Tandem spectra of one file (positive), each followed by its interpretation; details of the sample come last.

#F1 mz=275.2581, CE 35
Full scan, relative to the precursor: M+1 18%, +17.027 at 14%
57.070=51 C4H9+ / 59.050=100 C3H7O+ / 71.086=37 C5H11+ / 85.102=32 C6H13+
C16H35O3+; most likely C16H34O3 as [M+H]+. No structure assigned. (p = 0.99). Retention time: 3.6 min.
Chance of each structure for C16H34O3 [M+H]+: 1-(1-decoxypropan-2-yloxy)propan-2-ol, CCCCCCCCCCOCC(C)OCC(C)O, p=0.11 | CC(C)CCCC(C)CCOCC(C)OCC(C)O (in silico), p=0.08 | other, p=0.81

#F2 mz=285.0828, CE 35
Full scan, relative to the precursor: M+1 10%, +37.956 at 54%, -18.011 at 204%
137.046=100 C5H5N4O+ / 153.041=10 C5H5N4O2+
The ion is C10H13N4O6+. (p = 0.99). Retention time: 3.6 min.

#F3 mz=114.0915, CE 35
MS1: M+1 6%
51.065=1 / 55.018=3 C3H3O+ / 55.054=5 C4H7+ / 67.054=2 C5H7+ / 69.070=12 C5H9+ / 72.968=1 / 79.055=15 C6H7+ / 86.097=1 C5H12N+ / 96.081=7 C6H10N+ / 97.065=1 C6H9O+ /
114.092=100 C6H12NO+ (precursor)
The ion is C6H12NO+. (p = 1.00). Retention time: 3.6 min.

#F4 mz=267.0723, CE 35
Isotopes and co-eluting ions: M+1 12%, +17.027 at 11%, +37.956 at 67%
137.046=100 C5H5N4O+
C10H11N4O5+; most likely C10H10N4O5 as [M+H]+. No structure assigned. (p = 0.97). Retention time: 3.6 min.
Chance of each structure for C10H10N4O5 [M+H]+: O=CC(CO)OC(C=O)n1cnc2c(=O)[nH]cnc21, p=0.45 | other, p=0.55

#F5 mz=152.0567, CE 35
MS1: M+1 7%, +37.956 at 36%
51.942=1 / 55.029=5 / 80.025=2 / 82.041=5 / 93.009=2 / 107.036=1 / 109.051=3 C4H5N4+ / 110.035=27 C4H4N3O+ / 128.046=10 / 134.047=3 C5H4N5+ /
135.031=23 C5H3N4O+ / 136.014=2 / 152.057=100 C5H6N5O+ (precursor)
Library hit: guanine; C5H5N5O; [M+H]+; Nc1nc2nc[nH]c2c(=O)[nH]1. Belongs to Organoheterocyclic compounds / Imidazopyrimidines. Retention time: 3.6 min.

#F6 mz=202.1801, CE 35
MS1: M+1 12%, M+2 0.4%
62.060=29 C2H8NO+ / 81.070=5 C6H9+ / 84.081=14 C5H10N+ tetrahydropyridinium (piperidine type) / 85.065=14 C5H9O+ / 102.092=100 C5H12NO+ / 123.117=4 C9H15+ / 202.181=98 C11H24NO2+ (precursor)
[M+H]+ of 4-Hydroxy-1-(2-hydroxyethyl)-2,2,6,6-tetramethylpiperidine (C11H23NO2); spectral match. CC1(C)CC(O)CC(C)(C)N1CCO. Retention time: 3.5 min.

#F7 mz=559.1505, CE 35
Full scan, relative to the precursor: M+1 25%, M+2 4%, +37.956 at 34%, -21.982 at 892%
159.028=100 C5H4N4NaO+ / 291.071=80
The ion is C20H24N8NaO10+. Another ion of the same compound would help confirm this. (p = 0.96). Retention time: 3.6 min.

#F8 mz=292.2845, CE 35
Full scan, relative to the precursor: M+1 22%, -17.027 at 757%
57.070=49 C4H9+ / 59.050=100 C3H7O+ / 71.086=56 C5H11+ / 85.102=41 C6H13+ / 117.092=13 C6H13O2+ / 135.102=9 C6H15O3+ / 159.028=15 / 160.032=9
C16H38NO3+; most likely C16H34O3 as [M+NH4]+. No structure assigned. (p = 0.95). Retention time: 3.6 min.

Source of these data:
Organism: Vibrio cholerae
Instrument: Thermo Fusion Orbitrap
Material: bacterial cells
Strain: N16961 background
Method: hilic pos
Sample: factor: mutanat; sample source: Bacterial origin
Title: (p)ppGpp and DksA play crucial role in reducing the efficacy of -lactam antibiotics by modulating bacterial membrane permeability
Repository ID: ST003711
